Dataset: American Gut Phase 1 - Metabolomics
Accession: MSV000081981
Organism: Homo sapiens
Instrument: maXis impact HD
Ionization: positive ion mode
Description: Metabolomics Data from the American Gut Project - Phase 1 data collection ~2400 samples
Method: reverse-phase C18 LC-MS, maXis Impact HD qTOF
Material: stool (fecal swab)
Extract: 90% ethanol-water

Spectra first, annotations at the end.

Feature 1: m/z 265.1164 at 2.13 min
84.0433   5 (C4H6NO+ (C9H11NO3 lost)); 91.0523   22 (C7H7+ benzyl/tropylium); 129.0622   9; 130.0480   100 (C5H8NO3+ (C8H9NO lost)); 136.0757   10 (C8H10NO+ (C5H7NO3 lost)); 147.0715   9; 219.1130   6; 220.0962   5 (C12H14NO3+ (CH3NO lost)); 247.1033   10; 248.0939   12; 265.1160   24 (C13H17N2O4+ (precursor))
Feature 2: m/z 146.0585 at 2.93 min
84.9555   3; 116.0447   3; 117.0554   13 (C8H7N+•); 118.0639   61 (C8H8N+ (CO lost)); 119.0700   5; 146.0577   100 (C9H8NO+ (precursor))
Feature 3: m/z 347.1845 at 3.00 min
121.0644   17 (C8H9O+); 135.1200   11; 145.1004   14 (C11H13+); 147.0438   16 (C9H7O2+); 161.0597   23; 201.0908   11; 253.1180   14; 265.1569   38 (C19H21O+ (CH6O4 lost)); 283.1671   25 (C19H23O2+ (CH2O2 + H2O lost)); 293.1502   47 (C20H21O2+ (3 H2O lost)); 311.1622   37 (C20H23O3+ (2 H2O lost)); 312.1702   16 (C20H24O3+•); 329.1668   21; 347.1820   100 (C20H27O5+ (precursor))
Feature 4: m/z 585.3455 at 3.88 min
89.0576   24; 133.0854   26; 144.0777   12; 177.1105   15 (C8H17O4+); 199.1234   10; 215.1258   100 (C11H19O4+); 216.1283   12; 259.1526   13 (C13H23O5+); 303.1758   11 (C15H27O6+); 347.2043   8 (C17H31O7+); 391.2256   14; 567.3359   21 (C27H51O12+ (H2O lost)); 579.3439   9; 585.3381   15 (C27H53O13+ (precursor))
Feature 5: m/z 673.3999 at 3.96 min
89.0579   13 (C4H9O2+); 125.0939   7 (C8H13O+); 133.0846   16; 177.1104   7 (C8H17O4+); 197.1160   10 (C11H17O3+); 215.1258   100 (C11H19O4+); 216.1294   8; 241.1397   8 (C13H21O4+); 259.1510   31 (C13H23O5+); 265.1611   6 (C12H25O6+); 347.2024   12 (C17H31O7+); 655.3936   28; 656.3878   17; 673.3993   22 (C31H61O15+ (precursor))
Feature 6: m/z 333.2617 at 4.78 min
93.0663   21; 95.0849   40 (C7H11+); 113.0963   17 (C7H13O+); 121.1005   18 (C9H13+); 131.0836   14 (C10H11+); 135.1163   33 (C10H15+ (C8H22O5 lost)); 169.1165   17; 183.1346   24; 201.1512   15; 203.1290   15; 279.2298   100 (C18H31O2+ (3 H2O lost)); 280.2358   60; 297.2444   25; 298.2419   15
Feature 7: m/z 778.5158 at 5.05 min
171.1362   100 (C10H19O2+); 172.1400   10; 177.1104   8 (C8H17O4+); 201.1624   6 (C15H21+); 309.2574   50; 310.2596   11; 337.2495   11 (C24H33O+); 355.2619   43 (C24H35O2+); 356.2676   9; 373.2721   52 (C24H37O3+); 374.2781   8; 391.2848   70 (C27H37NO+•); 392.2885   14; 778.5184   39 (C36H76NO16+ (precursor))
Feature 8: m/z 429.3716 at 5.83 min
106.0467   12; 133.0827   14; 133.0986   12; 149.0936   100 (C10H13O+); 149.1264   14; 150.0968   10; 189.1227   29; 190.1317   10; 204.1482   10 (C14H20O+•); 217.1600   11; 256.7678   10; 351.2088   13; 411.3604   20 (C29H47O+ (H2O lost)); 425.2789   12
Feature 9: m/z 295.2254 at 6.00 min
79.0514   12; 81.0683   19 (C6H9+); 99.0776   15; 107.0822   15; 125.0942   16 (C8H13O+ (C10H18O2 lost)); 135.1153   14 (C10H15+ (C8H16O3 lost)); 151.1099   14 (C10H15O+ (C8H16O2 lost)); 171.0996   14 (C9H15O3+ (C9H16 lost)); 179.1404   31 (C12H19O+ (C6H12O2 lost)); 189.1086   12; 193.1553   12; 277.2159   100 (C18H29O2+ (H2O lost)); 278.2178   17; 295.2255   27 (C18H31O3+ (precursor))
Feature 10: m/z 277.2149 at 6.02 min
81.0061   8; 81.0684   33 (C6H9+ (C12H20O2 lost)); 91.0526   8 (C7H7+ (C11H22O2 lost)); 95.0847   23 (C7H11+ (C11H18O2 lost)); 99.0788   15 (C6H11O+ (C12H18O lost)); 107.0845   18 (C8H11+ (C10H18O2 lost)); 121.1012   19 (C9H13+ (C9H16O2 lost)); 135.1164   22 (C10H15+ (C8H14O2 lost)); 149.1348   11; 151.1110   8 (C10H15O+ (C8H14O lost)); 161.1316   27 (C12H17+ (C6H12O2 lost)); 163.1481   9; 179.1405   29 (C12H19O+ (C6H10O lost)); 277.2126   100 (C18H29O2+ (precursor))
Feature 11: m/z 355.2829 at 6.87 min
81.0678   13; 95.0843   26 (C7H11+); 109.1027   16; 121.0977   11; 123.1153   17 (C9H15+); 133.0994   14 (C10H13+); 135.1165   11 (C10H15+); 165.1615   11 (C12H21+ (C9H18O4 lost)); 245.2256   53 (C18H29+ (C3H10O4 lost)); 246.2308   11; 263.2373   100; 264.2379   22; 337.2729   37 (C21H37O3+ (H2O lost)); 355.2824   26 (C21H39O4+ (precursor))
Feature 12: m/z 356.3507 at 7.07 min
83.0850   25 (C6H11+); 89.0415   10; 95.0125   15; 95.0826   16; 97.0664   10; 113.0731   11; 142.1212   10 (C8H16NO+); 240.2360   11; 265.1719   16; 303.3329   10; 313.3038   11; 321.3110   14 (C22H41O+ (H2O + NH3 lost)); 331.3031   25; 338.3391   100 (C22H44NO+ (H2O lost))
Feature 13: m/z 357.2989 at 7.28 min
81.0679   12; 83.0852   8 (C6H11+); 95.0830   18; 97.0601   7; 97.1001   15 (C7H13+); 109.0997   14 (C8H13+); 121.1002   19 (C9H13+); 135.1166   17 (C10H15+); 247.2428   41; 248.2451   9; 265.2510   100 (C18H33O+ (C3H8O3 lost)); 266.2556   18; 339.2867   43 (C21H39O3+ (H2O lost)); 340.2922   15
Feature 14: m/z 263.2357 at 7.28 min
81.0689   12 (C6H9+ (C12H22O lost)); 83.0832   10; 95.0845   9 (C7H11+ (C11H20O lost)); 97.1041   6; 107.0847   11 (C8H11+ (C10H20O lost)); 109.1001   15 (C8H13+ (C10H18O lost)); 119.0850   8 (C9H11+ (C9H20O lost)); 121.0996   11 (C9H13+ (C9H18O lost)); 133.0990   21 (C10H13+ (C8H18O lost)); 135.1144   7 (C10H15+ (C8H16O lost)); 141.1254   6 (C9H17O+ (C9H14 lost)); 161.1267   11; 245.2231   33 (C18H29+ (H2O lost)); 263.2354   100 (C18H31O+ (precursor))
Feature 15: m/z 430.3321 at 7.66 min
120.0797   88 (C8H10N+); 121.0807   20; 149.0979   19; 161.0966   9; 166.0846   100 (C9H12NO2+); 167.1013   12; 265.2439   8; 283.2621   17 (C18H35O2+ (C9H9NO lost)); 295.1128   8; 337.3265   15; 397.3459   16; 410.1989   8; 428.2830   13; 430.3270   31 (C27H44NO3+ (precursor))
Feature 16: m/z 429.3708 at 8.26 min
137.0919   7; 144.9845   4; 163.1096   10 (C11H15O+); 165.0890   39 (C10H13O2+); 166.0950   11; 177.0900   6 (C11H13O2+); 191.1077   7; 201.1261   5 (C14H17O+); 205.1228   9; 247.2056   4; 261.1920   4; 298.2333   4; 427.3041   17; 429.3710   100 (C29H49O2+ (precursor))
Feature 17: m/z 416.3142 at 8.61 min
76.0391   19 (C2H6NO2+); 119.0869   7; 121.0997   10 (C9H13+); 145.1002   6 (C11H13+); 161.1289   7; 175.1497   7; 177.1243   12; 189.1603   11; 203.1790   11 (C15H23+); 323.2710   13 (C24H35+ (C2H7NO3 lost)); 341.2802   30 (C24H37O+ (C2H5NO2 lost)); 342.2957   6; 414.2931   9; 416.3159   100 (C26H42NO3+ (precursor))
Feature 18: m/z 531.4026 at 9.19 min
97.1018   4; 111.1155   4 (C8H15+); 137.0932   4; 149.0939   8 (C10H13O+); 164.0820   22 (C10H12O2+•); 165.0889   100 (C10H13O2+); 166.0939   12; 205.1184   5; 265.1075   41; 266.1070   8; 430.3792   100 (C29H50O2+•); 431.3857   38 (C29H51O2+ (C4H4O3 lost)); 432.3886   8; 531.4061   15 (C33H55O5+ (precursor))
Feature 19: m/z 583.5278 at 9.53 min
99.0773   15; 143.1430   12 (C9H19O+); 144.0906   11; 153.1304   13; 253.2500   16 (C17H33O+); 265.2513   48 (C18H33O+); 266.2460   14; 283.2616   100 (C18H35O2+); 284.2640   31; 299.2513   44; 302.1997   13; 529.4967   18 (C36H65O2+ (3 H2O lost)); 580.6595   12; 581.2698   33

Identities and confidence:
1 (265.1164): Best structure, with high confidence: Phenylacetylglutamine, NC(=O)CCC(NC(=O)Cc1ccccc1)C(=O)O (C13H16N2O4, [M+H]+). Likely class: Carboxylic acids and derivatives.
Candidates for C13H16N2O4 [M+H]+, with the chance of each: Phenylacetylglutamine, NC(=O)CCC(NC(=O)Cc1ccccc1)C(=O)O: 0.92; other: 0.08
2 (146.0585): Composition C9H8NO+; not identified further.
3 (347.1845): Composition C20H27O5+; not identified further.
4 (585.3455): Ion C27H53O13+, likely [M+H]+ of C27H52O13; structure open.
Candidates for C27H52O13 [M+H]+, with the chance of each: O=C(O)CCCCCCCC(=O)OCCOCCOCCOCCOCCOCCOCCOCCOCCO (in silico): 0.17; O=C(CCCCCCCC(=O)OCCOCCOCCOCCOCCO)OCCOCCOCCOCCO (in silico): 0.04; other: 0.79
5 (673.3999): Ion C31H61O15+, likely [M+H]+ of C31H60O15; structure open.
Candidates for C31H60O15 [M+H]+, with the chance of each: O=C(O)CCCCCCCC(=O)OCCOCCOCCOCCOCCOCCOCCOCCOCCOCCOCCO (in silico): 0.22; other: 0.78
6 (333.2617): Ion C18H37O5+, likely [M+H]+ of C18H36O5; structure open.
Candidates for C18H36O5 [M+H]+, with the chance of each: 10,11,12-trihydroxyoctadecanoic acid, CCCCCCC(O)C(O)C(O)CCCCCCCCC(=O)O: 0.09; 9,11,12-trihydroxyoctadecanoic acid, CCCCCCC(O)C(O)CC(O)CCCCCCCC(=O)O: 0.04; 9,10,12-trihydroxyoctadecanoic acid, CCCCCCC(O)CC(O)C(O)CCCCCCCC(=O)O: 0.04; Isophloionolic acid, O=C(O)CCCCCCCC(O)C(O)CCCCCCCCO: 0.03; other: 0.80
7 (778.5158): Composition C36H76NO16+; not identified further.
8 (429.3716): Composition C29H49O2+; not identified further.
9 (295.2254): Composition C18H31O3+; not identified further.
10 (277.2149): Composition C18H29O2+; not identified further.
11 (355.2829): Lipid MG 18:2 (C21H38O4, [M+H]+), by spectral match.
12 (356.3507): Composition C22H46NO2+; not identified further.
13 (357.2989): Ion C21H41O4+, likely [M+H]+ of C21H40O4; structure open.
14 (263.2357): Composition C18H31O+; not identified further.
15 (430.3321): Composition C27H44NO3+; not identified further.
16 (429.3708): Composition C29H49O2+; not identified further.
17 (416.3142): Composition C26H42NO3+; not identified further. Likely class: Steroids and steroid derivatives.
18 (531.4026): [M+H]+ of C33H54O5: vitamin e succinate, Cc1c(C)c2c(c(C)c1OC(=O)CCC(=O)O)CCC(C)(CCCC(C)CCCC(C)CCCC(C)C)O2, or an isomer much like it.
Candidates for C33H54O5 [M+H]+, with the chance of each: vitamin e succinate, Cc1c(C)c2c(c(C)c1OC(=O)CCC(=O)O)CCC(C)(CCCC(C)CCCC(C)CCCC(C)C)O2: 0.91; other: 0.09
19 (583.5278): Composition C36H71O5+; not identified further.
Candidates for C36H70O5 [M+H]+, with the chance of each: 12-(12-hydroxyoctadecanoyloxy)octadecanoic acid, CCCCCCC(O)CCCCCCCCCCC(=O)OC(CCCCCC)CCCCCCCCCCC(=O)O: 0.08; 12-(7-hydroxyoctadecanoyloxy)octadecanoic acid, CCCCCCCCCCCC(O)CCCCCC(=O)OC(CCCCCC)CCCCCCCCCCC(=O)O: 0.04; 2-(2-hexadecanoyloxyethoxy)ethyl hexadecanoate, CCCCCCCCCCCCCCCC(=O)OCCOCCOC(=O)CCCCCCCCCCCCCCC: 0.03; other: 0.85
